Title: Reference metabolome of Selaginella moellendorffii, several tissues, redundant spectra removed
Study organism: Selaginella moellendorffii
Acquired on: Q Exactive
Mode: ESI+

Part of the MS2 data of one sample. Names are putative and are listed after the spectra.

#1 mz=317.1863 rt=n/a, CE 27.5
72.0814  2 C4H10N+, 143.1180  1 C7H15N2O+ (C11H10O2 lost), 160.0758  26 C10H10NO+ (C8H15NO2 lost), 173.0834  6 C11H11NO+•, 174.0916  5 C11H12NO+ (C7H13NO2 lost), 176.1071  1 C11H14NO+ (C7H11NO2 lost), 186.0920  3 C12H12NO+ (C6H13NO2 lost), 188.1076  4 C12H14NO+ (C6H11NO2 lost), 203.0818  3 C11H11N2O2+ (C7H14O lost), 203.1183  1, 216.0895  2, 217.0969  3 C12H13N2O2+ (C6H12O lost), 218.1051  6 C12H14N2O2+•, 229.0973  1 C13H13N2O2+ (C5H12O lost), 231.1124  6 C13H15N2O2+ (C5H10O lost), 232.1207  5 C13H16N2O2+•, 233.1284  21 C13H17N2O2+ (C5H8O lost), 254.1549  2 C17H20NO+ (CH5NO2 lost), 299.0911  3, 299.1245  3, 302.1630  5 C17H22N2O3+•, 317.1861  100 precursor
#2 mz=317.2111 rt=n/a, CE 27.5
121.1012  1 C9H13+ (C11H16O3 lost), 147.0806  2 C10H11O+ (C10H18O2 lost), 159.0801  1 C11H11O+ (C9H18O2 lost), 163.0754  5 C10H11O2+ (C10H18O lost), 163.1116  1 C11H15O+ (C9H14O2 lost), 171.0806  2 C12H11O+ (C8H18O2 lost), 173.0965  1 C12H13O+ (C8H16O2 lost), 189.0912  1 C12H13O2+ (C8H16O lost), 203.1062  2 C13H15O2+ (C7H14O lost), 213.1274  9 C15H17O+ (C5H12O2 lost), 239.1435  2 C17H19O+ (C3H10O2 lost), 275.1640  10 C17H23O3+ (C3H6 lost), 317.2111  100 precursor
#3 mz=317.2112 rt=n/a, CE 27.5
57.0345  16 C3H5O+, 67.0551  11 C5H7+, 69.0707  8 C5H9+, 79.0550  14 C6H7+, 81.0706  9 C6H9+, 91.0549  21 C7H7+, 93.0704  14 C7H9+, 95.0861  9 C7H11+, 105.0704  13 C8H9+, 107.0862  11 C8H11+, 109.0652  100 C7H9O+, 109.1016  9 C8H13+, 117.0701  14 C9H9+, 129.0703  10 C10H9+ (C10H20O3 lost), 131.0859  14 C10H11+ (C10H18O3 lost), 135.0805  22 C9H11O+ (C11H18O2 lost), 143.0857  9 C11H11+ (C9H18O3 lost), 147.0809  8 C10H11O+ (C10H18O2 lost), 186.0916  12, 243.1751  9 C17H23O+ (C3H6O2 lost), 299.1998  11, 317.2126  68 precursor
#4 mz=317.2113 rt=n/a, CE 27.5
67.0551  16 C5H7+, 81.0706  14 C6H9+, 93.0702  7 C7H9+, 95.0498  12 C6H7O+, 95.0861  13 C7H11+, 97.0652  5 C6H9O+, 105.0701  5 C8H9+, 107.0860  24 C8H11+, 109.0651  9 C7H9O+, 109.1016  56 C8H13+, 119.0859  25 C9H11+ (C11H18O3 lost), 123.0806  9 C8H11O+ (C12H18O2 lost), 133.1012  5 C10H13+ (C10H16O3 lost), 135.0807  5 C9H11O+ (C11H18O2 lost), 137.0963  35 C9H13O+ (C11H16O2 lost), 145.1011  4 C11H13+ (C9H16O3 lost), 151.0754  31 C9H11O2+ (C11H18O lost), 165.0912  5 C10H13O2+ (C10H16O lost), 189.1273  11 C13H17O+ (C7H12O2 lost), 207.1377  11 C13H19O2+ (C7H10O lost), 299.2007  7 C20H27O2+ (H2O lost), 317.2114  100 precursor
#5 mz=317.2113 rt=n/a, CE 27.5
67.0552  23 C5H7+, 81.0705  10 C6H9+, 93.0706  5 C7H9+, 95.0497  17 C6H7O+, 95.0860  13 C7H11+, 107.0860  27 C8H11+, 109.0654  10 C7H9O+, 109.1016  66 C8H13+, 119.0856  33 C9H11+ (C11H18O3 lost), 123.0806  10 C8H11O+ (C12H18O2 lost), 133.1014  4 C10H13+ (C10H16O3 lost), 135.0804  5 C9H11O+ (C11H18O2 lost), 137.0964  41 C9H13O+ (C11H16O2 lost), 151.0755  42 C9H11O2+ (C11H18O lost), 161.0965  3 C11H13O+ (C9H16O2 lost), 181.0859  4 C10H13O3+ (C10H16 lost), 189.1280  23 C13H17O+ (C7H12O2 lost), 207.1379  21 C13H19O2+ (C7H10O lost), 218.1403  3, 243.1374  3, 299.2013  11 C20H27O2+ (H2O lost), 317.2119  100 precursor
#6 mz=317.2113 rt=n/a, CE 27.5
95.0860  1 C7H11+, 121.1014  1 C9H13+ (C11H16O3 lost), 159.0807  1 C11H11O+ (C9H18O2 lost), 163.0754  6 C10H11O2+ (C10H18O lost), 171.0806  3 C12H11O+ (C8H18O2 lost), 173.0957  1 C12H13O+ (C8H16O2 lost), 187.1115  1 C13H15O+ (C7H14O2 lost), 189.0910  2 C12H13O2+ (C8H16O lost), 197.0972  1, 199.1120  1 C14H15O+ (C6H14O2 lost), 203.1066  1 C13H15O2+ (C7H14O lost), 205.1224  1 C13H17O2+ (C7H12O lost), 213.1275  11 C15H17O+ (C5H12O2 lost), 221.1327  1 C17H17+ (C3H12O3 lost), 227.1424  1, 239.1432  2 C17H19O+ (C3H10O2 lost), 257.1537  1 C17H21O2+ (C3H8O lost), 275.1644  8 C17H23O3+ (C3H6 lost), 281.1895  1 C20H25O+ (2 H2O lost), 317.2113  100 precursor
#7 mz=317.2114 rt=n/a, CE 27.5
54.0295  1, 83.0865  2 C6H11+, 101.0598  2 C5H9O2+, 108.1486  2, 111.0441  2 C6H7O2+, 163.0752  2 C10H11O2+ (C10H18O lost), 175.1122  2 C12H15O+ (C8H14O2 lost), 187.0757  4 C12H11O2+ (C8H18O lost), 203.1065  32 C13H15O2+ (C7H14O lost), 218.1424  3, 229.1229  10 C15H17O2+ (C5H12O lost), 275.1639  2 C17H23O3+ (C3H6 lost), 283.2916  2, 317.2120  100 precursor
#8 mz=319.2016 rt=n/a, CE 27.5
72.0816  5 C4H10N+, 114.1029  2, 144.0809  21 C10H10N+ (C8H17NO3 lost), 157.0887  6, 158.0964  6 C11H12N+ (C7H15NO3 lost), 163.0389  3, 170.0965  2, 185.1070  4 C12H13N2+ (C6H14O3 lost), 187.0991  4, 188.1311  5, 196.1123  7, 199.1230  3, 200.1308  86 C13H16N2+•, 201.1382  5 C13H17N2+ (C5H10O3 lost), 214.1226  2, 218.1418  2, 222.1277  5 C16H16N+ (C2H11NO3 lost), 240.1384  6 C16H18NO+ (C2H9NO2 lost), 244.1329  6 C15H18NO2+ (C3H9NO lost), 258.1489  9 C16H20NO2+ (C2H7NO lost), 301.1915  7 C18H25N2O2+ (H2O lost), 319.2020  100 precursor
#9 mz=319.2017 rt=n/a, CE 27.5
58.0659  4 C3H8N+, 70.0659  4 C4H8N+, 86.0968  1, 96.0811  5 C6H10N+, 120.0810  2 C8H10N+ (C10H17NO3 lost), 126.1280  6 C8H16N+ (C10H11NO3 lost), 144.0806  4 C10H10N+ (C8H17NO3 lost), 158.0964  7 C11H12N+ (C7H15NO3 lost), 174.1278  5 C12H16N+ (C6H11NO3 lost), 184.1120  2 C13H14N+ (C5H13NO3 lost), 186.1275  3 C13H16N+ (C5H11NO3 lost), 212.1440  2 C15H18N+ (C3H9NO3 lost), 226.1589  6 C16H20N+ (C2H7NO3 lost), 227.1538  4 C15H19N2+ (C3H8O3 lost), 229.1688  1, 245.1649  37 C15H21N2O+ (C3H6O2 lost), 257.2018  9 C17H25N2+ (CH2O3 lost), 259.1206  13 C15H17NO3+•, 270.1490  2 C17H20NO2+ (CH7NO lost), 277.1321  10, 301.1911  32 C18H25N2O2+ (H2O lost), 319.2014  100 precursor
#10 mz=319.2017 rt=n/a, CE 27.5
58.0661  4 C3H8N+, 105.0704  11 C8H9+, 120.0809  4 C8H10N+ (C10H17NO3 lost), 121.0889  4, 122.0967  3, 134.0966  9 C9H12N+ (C9H15NO3 lost), 144.0809  5 C10H10N+ (C8H17NO3 lost), 146.0964  3, 157.0885  3, 158.0965  5 C11H12N+ (C7H15NO3 lost), 162.0916  4 C10H12NO+ (C8H15NO2 lost), 170.0969  3, 172.1120  4 C12H14N+ (C6H13NO3 lost), 174.0915  3, 203.0940  3, 212.1074  2, 215.1180  11 C13H15N2O+ (C5H12O2 lost), 227.1175  3, 240.1383  3, 275.1509  4, 301.1911  95 C18H25N2O2+ (H2O lost), 319.2016  100 precursor
#11 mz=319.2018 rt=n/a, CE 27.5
72.0817  4 C4H10N+, 114.0918  3 C6H12NO+, 148.0755  2 C9H10NO+ (C9H17NO2 lost), 160.0758  20 C10H10NO+ (C8H17NO2 lost), 161.0834  1, 173.0838  7 C11H11NO+•, 174.0913  7 C11H12NO+ (C7H15NO2 lost), 186.0915  39 C12H12NO+ (C6H15NO2 lost), 187.0995  19 C12H13NO+•, 201.1023  2 C12H13N2O+ (C6H14O2 lost), 203.0947  2, 204.1261  3, 214.1230  1, 216.1259  41 C13H16N2O+•, 217.1340  5 C13H17N2O+ (C5H10O2 lost), 218.1416  19 C13H18N2O+•, 244.1340  5 C15H18NO2+ (C3H9NO lost), 245.1639  1, 258.1491  7 C16H20NO2+ (C2H7NO lost), 289.1923  1, 301.1911  3 C18H25N2O2+ (H2O lost), 319.2020  100 precursor
#12 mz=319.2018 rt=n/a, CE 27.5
70.0660  3 C4H8N+, 96.0813  3 C6H10N+, 98.0969  3 C6H12N+, 126.1278  9 C8H16N+ (C10H11NO3 lost), 134.0964  3 C9H12N+ (C9H15NO3 lost), 144.0808  5 C10H10N+ (C8H17NO3 lost), 158.0965  9 C11H12N+ (C7H15NO3 lost), 170.0969  2 C12H12N+ (C6H15NO3 lost), 172.1121  3 C12H14N+ (C6H13NO3 lost), 184.1123  2 C13H14N+ (C5H13NO3 lost), 186.1277  4 C13H16N+ (C5H11NO3 lost), 199.1230  2 C13H15N2+ (C5H12O3 lost), 212.1427  3, 226.1588  6 C16H20N+ (C2H7NO3 lost), 227.1550  3 C15H19N2+ (C3H8O3 lost), 229.1698  2 C15H21N2+ (C3H6O3 lost), 245.1649  21 C15H21N2O+ (C3H6O2 lost), 257.2013  14 C17H25N2+ (CH2O3 lost), 270.1491  4 C17H20NO2+ (CH7NO lost), 275.2115  3 C17H27N2O+ (CO2 lost), 301.1910  35 C18H25N2O2+ (H2O lost), 319.2016  100 precursor
#13 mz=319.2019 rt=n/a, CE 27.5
70.0660  3 C4H8N+, 72.0816  5 C4H10N+, 84.0816  3 C5H10N+, 86.0970  2 C5H12N+, 96.0813  3 C6H10N+, 98.0971  3 C6H12N+, 120.0811  2 C8H10N+ (C10H17NO3 lost), 126.1279  7 C8H16N+ (C10H11NO3 lost), 134.0967  3 C9H12N+ (C9H15NO3 lost), 144.0809  4 C10H10N+ (C8H17NO3 lost), 158.0965  7 C11H12N+ (C7H15NO3 lost), 174.1276  3 C12H16N+ (C6H11NO3 lost), 186.1281  3 C13H16N+ (C5H11NO3 lost), 219.1491  5 C13H19N2O+ (C5H8O2 lost), 226.1593  6 C16H20N+ (C2H7NO3 lost), 227.1539  3 C15H19N2+ (C3H8O3 lost), 229.1710  2 C15H21N2+ (C3H6O3 lost), 245.1649  18 C15H21N2O+ (C3H6O2 lost), 257.2011  10 C17H25N2+ (CH2O3 lost), 270.1490  4 C17H20NO2+ (CH7NO lost), 301.1911  34 C18H25N2O2+ (H2O lost), 319.2017  100 precursor
#14 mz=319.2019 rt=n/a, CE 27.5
70.0659  3 C4H8N+, 86.0969  2 C5H12N+, 96.0812  5 C6H10N+, 126.1280  7 C8H16N+ (C10H11NO3 lost), 134.0967  3 C9H12N+ (C9H15NO3 lost), 144.0808  4 C10H10N+ (C8H17NO3 lost), 158.0965  9 C11H12N+ (C7H15NO3 lost), 174.1278  6 C12H16N+ (C6H11NO3 lost), 184.1124  2 C13H14N+ (C5H13NO3 lost), 186.1286  3 C13H16N+ (C5H11NO3 lost), 199.1230  2 C13H15N2+ (C5H12O3 lost), 212.1436  3 C15H18N+ (C3H9NO3 lost), 226.1590  6 C16H20N+ (C2H7NO3 lost), 227.1543  3 C15H19N2+ (C3H8O3 lost), 229.1713  3 C15H21N2+ (C3H6O3 lost), 245.1648  38 C15H21N2O+ (C3H6O2 lost), 255.1859  2 C17H23N2+ (CH2O2 + H2O lost), 257.2008  9 C17H25N2+ (CH2O3 lost), 270.1491  3 C17H20NO2+ (CH7NO lost), 275.2125  3 C17H27N2O+ (CO2 lost), 301.1911  28 C18H25N2O2+ (H2O lost), 319.2016  100 precursor
#15 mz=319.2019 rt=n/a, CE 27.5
70.0658  2 C4H8N+, 72.0814  2 C4H10N+, 96.0812  2 C6H10N+, 126.1280  2 C8H16N+ (C10H11NO3 lost), 134.0965  2 C9H12N+ (C9H15NO3 lost), 144.0809  4 C10H10N+ (C8H17NO3 lost), 158.0963  6 C11H12N+ (C7H15NO3 lost), 160.1116  3 C11H14N+ (C7H13NO3 lost), 170.0964  5 C12H12N+ (C6H15NO3 lost), 174.1280  2 C12H16N+ (C6H11NO3 lost), 186.1283  2 C13H16N+ (C5H11NO3 lost), 202.0863  2 C12H12NO2+ (C6H15NO lost), 202.1465  2 C13H18N2+•, 217.1702  7 C14H21N2+ (C4H6O3 lost), 226.1591  2 C16H20N+ (C2H7NO3 lost), 234.1364  2 C13H18N2O2+•, 245.1649  22 C15H21N2O+ (C3H6O2 lost), 257.2010  6 C17H25N2+ (CH2O3 lost), 262.1438  3 C15H20NO3+ (C3H7N lost), 270.1487  2 C17H20NO2+ (CH7NO lost), 301.1914  12 C18H25N2O2+ (H2O lost), 319.2017  100 precursor
#16 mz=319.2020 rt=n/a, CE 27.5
58.0661  5 C3H8N+, 105.0704  10 C8H9+, 120.0812  4 C8H10N+ (C10H17NO3 lost), 121.0889  4, 122.0968  4 C8H12N+ (C10H15NO3 lost), 134.0966  7 C9H12N+ (C9H15NO3 lost), 144.0806  2, 152.1071  2, 158.0964  5 C11H12N+ (C7H15NO3 lost), 162.0916  4 C10H12NO+ (C8H15NO2 lost), 170.0968  3, 172.1122  3 C12H14N+ (C6H13NO3 lost), 174.0917  2, 212.1081  3, 212.1434  2, 215.1180  9 C13H15N2O+ (C5H12O2 lost), 218.1422  3, 227.1173  3, 240.1393  3, 258.1485  2, 301.1912  75 C18H25N2O2+ (H2O lost), 319.2018  100 precursor
#17 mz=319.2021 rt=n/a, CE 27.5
114.0918  1, 160.0758  28 C10H10NO+ (C8H17NO2 lost), 173.0839  3, 174.0915  3 C11H12NO+ (C7H15NO2 lost), 186.0915  68 C12H12NO+ (C6H15NO2 lost), 187.0993  32 C12H13NO+•, 203.0926  1, 204.1255  1, 216.1258  19 C13H16N2O+•, 217.1337  4 C13H17N2O+ (C5H10O2 lost), 218.1415  35 C13H18N2O+•, 244.1339  2, 258.1485  3, 319.2018  100 precursor
#18 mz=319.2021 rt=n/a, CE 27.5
70.0657  3 C4H8N+, 72.0818  4 C4H10N+, 96.0811  3 C6H10N+, 98.0967  3 C6H12N+, 114.0917  3 C6H12NO+, 126.1279  5 C8H16N+ (C10H11NO3 lost), 144.0804  4 C10H10N+ (C8H17NO3 lost), 147.0441  4 C9H7O2+ (C9H20N2O lost), 158.0966  7 C11H12N+ (C7H15NO3 lost), 160.0755  4 C10H10NO+ (C8H17NO2 lost), 174.1276  3 C12H16N+ (C6H11NO3 lost), 186.0914  5 C12H12NO+ (C6H15NO2 lost), 186.1277  3 C13H16N+ (C5H11NO3 lost), 216.1264  4 C13H16N2O+•, 226.1590  5 C16H20N+ (C2H7NO3 lost), 245.1646  20 C15H21N2O+ (C3H6O2 lost), 255.1241  9, 257.2010  9 C17H25N2+ (CH2O3 lost), 283.1190  4, 301.1281  3, 301.1908  22 C18H25N2O2+ (H2O lost), 319.2018  100 precursor
#19 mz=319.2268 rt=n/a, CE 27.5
81.0706  7 C6H9+, 93.0706  6 C7H9+, 95.0862  13 C7H11+, 105.0705  6 C8H9+, 107.0859  8 C8H11+, 109.1016  12 C8H13+, 119.0859  7 C9H11+, 121.1016  8 C9H13+ (C11H18O3 lost), 123.0808  8 C8H11O+ (C12H20O2 lost), 123.1171  8 C9H15+ (C11H16O3 lost), 131.0858  5 C10H11+ (C10H20O3 lost), 133.1016  7 C10H13+ (C10H18O3 lost), 145.1016  5 C11H13+ (C9H18O3 lost), 147.1168  5 C11H15+ (C9H16O3 lost), 149.0962  7 C10H13O+ (C10H18O2 lost), 159.1167  5 C12H15+ (C8H16O3 lost), 161.0963  6 C11H13O+ (C9H18O2 lost), 171.1170  5 C13H15+ (C7H16O3 lost), 179.1066  6 C11H15O2+ (C9H16O lost), 283.2060  5 C20H27O+ (2 H2O lost), 301.2167  20 C20H29O2+ (H2O lost), 319.2273  100 precursor
#20 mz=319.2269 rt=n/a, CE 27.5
55.0551  16 C4H7+, 67.0551  16 C5H7+, 71.0862  16 C5H11+, 79.0549  18 C6H7+, 81.0706  22 C6H9+, 91.0548  23 C7H7+, 93.0704  19 C7H9+, 99.0809  17 C6H11O+, 105.0704  24 C8H9+, 107.0499  20 C7H7O+, 107.0860  23 C8H11+, 111.0808  26 C7H11O+, 119.0855  25 C9H11+, 131.0857  17 C10H11+ (C10H20O3 lost), 133.1015  28 C10H13+ (C10H18O3 lost), 171.1167  25 C13H15+ (C7H16O3 lost), 185.1325  26 C14H17+ (C6H14O3 lost), 189.1280  18 C13H17O+ (C7H14O2 lost), 203.1429  29 C14H19O+ (C6H12O2 lost), 283.2048  25, 301.2173  62 C20H29O2+ (H2O lost), 319.2291  100 precursor
#21 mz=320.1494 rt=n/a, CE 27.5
70.0659  2 C4H8N+, 72.0816  4 C4H10N+, 114.0914  3 C6H12NO+, 121.0891  2 C8H11N+•, 144.0807  2 C10H10N+ (C7H12O5 lost), 158.0972  2 C11H12N+ (C6H10O5 lost), 186.0914  2 C12H12NO+ (C5H10O4 lost), 188.9846  3, 189.0788  1 C11H11NO2+•, 190.0861  2 C11H12NO2+ (C6H10O3 lost), 201.1348  2, 205.1103  2 C12H15NO2+•, 228.1381  1 C15H18NO+ (C2H4O4 lost), 232.0971  5 C13H14NO3+ (C4H8O2 lost), 242.1178  1 C15H16NO2+ (C2H6O3 lost), 274.1437  1 C16H20NO3+ (CH2O2 lost), 276.1599  8 C16H22NO3+ (CO2 lost), 292.1536  1, 297.0551  1, 302.1375  1, 305.1259  5 C16H19NO5+•, 320.1493  100 precursor
#22 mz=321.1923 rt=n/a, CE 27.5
70.0659  1, 72.0816  7 C4H10N+, 74.0722  2, 89.1078  2, 114.1029  5 C5H12N3+, 117.0338  1, 128.1184  19 C6H14N3+ (C10H11NO3 lost), 129.1024  1, 145.0284  20 C9H5O2+ (C7H20N4O lost), 145.1448  2, 177.0546  100 C10H9O3+ (C6H16N4 lost), 247.1438  4 C14H19N2O2+ (C2H6N2O lost), 248.1279  5 C14H18NO3+ (C2H7N3 lost), 265.1553  2, 290.1500  1, 304.1661  2, 321.1919  63 precursor
#23 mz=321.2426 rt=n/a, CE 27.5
67.0551  45 C5H7+, 69.0708  47 C5H9+, 79.0550  14 C6H7+, 81.0343  55 C5H5O+, 81.0706  31 C6H9+, 83.0500  15 C5H7O+, 91.0548  54 C7H7+, 93.0705  15 C7H9+, 95.0498  32 C6H7O+, 105.0707  23 C8H9+, 107.0861  11 C8H11+, 109.0652  24 C7H9O+, 109.1014  14 C8H13+, 119.0859  67 C9H11+, 121.1014  11 C9H13+, 133.1013  100 C10H13+ (C10H20O3 lost), 143.0859  9 C11H11+ (C9H22O3 lost), 151.1119  68 C10H15O+ (C10H18O2 lost), 161.0959  57 C11H13O+ (C9H20O2 lost), 179.1064  69 C11H15O2+ (C9H18O lost), 303.2023  12, 303.2318  99 C20H31O2+ (H2O lost)
#24 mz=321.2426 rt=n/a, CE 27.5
67.0553  34 C5H7+, 71.0863  26 C5H11+, 79.0549  27 C6H7+, 81.0707  42 C6H9+, 85.1019  41 C6H13+, 91.0549  37 C7H7+, 93.0704  28 C7H9+, 95.0860  34 C7H11+, 105.0705  27 C8H9+, 109.1016  35 C8H13+, 113.0965  26 C7H13O+, 119.0859  47 C9H11+, 131.0857  29 C10H11+ (C10H22O3 lost), 133.1015  36 C10H13+ (C10H20O3 lost), 145.1014  29 C11H13+ (C9H20O3 lost), 157.1013  24 C12H13+ (C8H20O3 lost), 165.1272  34 C11H17O+ (C9H16O2 lost), 173.1327  42 C13H17+ (C7H16O3 lost), 175.1118  23 C12H15O+ (C8H18O2 lost), 285.2211  47 C20H29O+ (2 H2O lost), 303.2315  100 C20H31O2+ (H2O lost), 321.2427  82 precursor
#25 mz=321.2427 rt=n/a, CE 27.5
67.0551  36 C5H7+, 69.0707  50 C5H9+, 71.0864  69 C5H11+, 79.0551  38 C6H7+, 81.0707  50 C6H9+, 91.0549  38 C7H7+, 93.0705  45 C7H9+, 95.0862  32 C7H11+, 99.0807  38 C6H11O+, 105.0705  40 C8H9+, 107.0860  30 C8H11+, 119.0859  48 C9H11+, 121.1017  35 C9H13+, 131.0858  40 C10H11+ (C10H22O3 lost), 133.1014  38 C10H13+ (C10H20O3 lost), 145.1018  52 C11H13+ (C9H20O3 lost), 147.1168  45 C11H15+ (C9H18O3 lost), 171.1168  63 C13H15+ (C7H18O3 lost), 189.1276  29 C13H17O+ (C7H16O2 lost), 285.2217  65 C20H29O+ (2 H2O lost), 303.2315  100 C20H31O2+ (H2O lost), 321.2428  81 precursor

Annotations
1 (317.1863): C18H25N2O3+; most likely C18H24N2O3 as [M+H]+. No structure assigned. (p = 0.85)
2 (317.2111): Composition C20H29O3+; not identified further. (p = 1.00)
3 (317.2112): Composition C20H29O3+; not identified further. (p = 1.00)
4 (317.2113): C20H29O3+; most likely C20H28O3 as [M+H]+. No structure assigned.
Candidates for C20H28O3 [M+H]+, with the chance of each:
  0.18 hydroxyretinoate, CC(C=CC1=C(C)C(O)CCC1(C)C)=CC=CC(C)=CC(=O)O
  0.07 CC(C=CC1=C(C)C(=O)C(O)CC1(C)C)=CC=CC(C)=CCO
  0.05 CC(C=CC=C(C)C=CC(=O)C1(C)CC(O)CC1(C)C)=CC=O
  0.03 CC(C=CC=C(C)C=CC12OC1(C)CC(O)CC2(C)C)=CC=O (in silico)
  0.67 other
5 (317.2113): Composition C20H29O3+; not identified further. (p = 1.00)
6 (317.2113): C20H29O3+; most likely C20H28O3 as [M+H]+. No structure assigned. Likely class: Prenol lipids. (p = 0.98)
7 (317.2114): Composition C20H29O3+; not identified further. (p = 1.00)
8 (319.2016): C18H27N2O3+; most likely C18H26N2O3 as [M+H]+. No structure assigned.
9 (319.2017): C18H27N2O3+; most likely C18H26N2O3 as [M+H]+. No structure assigned. (p = 0.96)
10 (319.2017): C18H27N2O3+; most likely C18H26N2O3 as [M+H]+. No structure assigned.
11 (319.2018): C18H27N2O3+; most likely C18H26N2O3 as [M+H]+. No structure assigned.
12 (319.2018): C18H27N2O3+; most likely C18H26N2O3 as [M+H]+. No structure assigned.
13 (319.2019): C18H27N2O3+; most likely C18H26N2O3 as [M+H]+. No structure assigned.
14 (319.2019): C18H27N2O3+; most likely C18H26N2O3 as [M+H]+. No structure assigned. (p = 0.98)
15 (319.2019): C18H27N2O3+; most likely C18H26N2O3 as [M+H]+. No structure assigned.
16 (319.2020): C18H27N2O3+; most likely C18H26N2O3 as [M+H]+. No structure assigned. (p = 0.98)
17 (319.2021): C18H27N2O3+; most likely C18H26N2O3 as [M+H]+. No structure assigned. (p = 0.74)
18 (319.2021): C18H27N2O3+; most likely C18H26N2O3 as [M+H]+. No structure assigned.
19 (319.2268): Composition C20H31O3+; not identified further.
20 (319.2269): Composition C20H31O3+; not identified further.
21 (320.1494): C17H22NO5+; most likely C17H21NO5 as [M+H]+. No structure assigned.
22 (321.1923): C16H25N4O3+; most likely C16H24N4O3 as [M+H]+. No structure assigned.
Candidates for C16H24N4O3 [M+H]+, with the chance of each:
  0.20 CN=C(N)NCCCCNC(=O)C=Cc1ccc(O)c(OC)c1 (in silico)
  0.80 other
23 (321.2426): Composition C20H33O3+; not identified further. (p = 0.99)
24 (321.2426): Composition C20H33O3+; not identified further.
25 (321.2427): Composition C20H33O3+; not identified further.
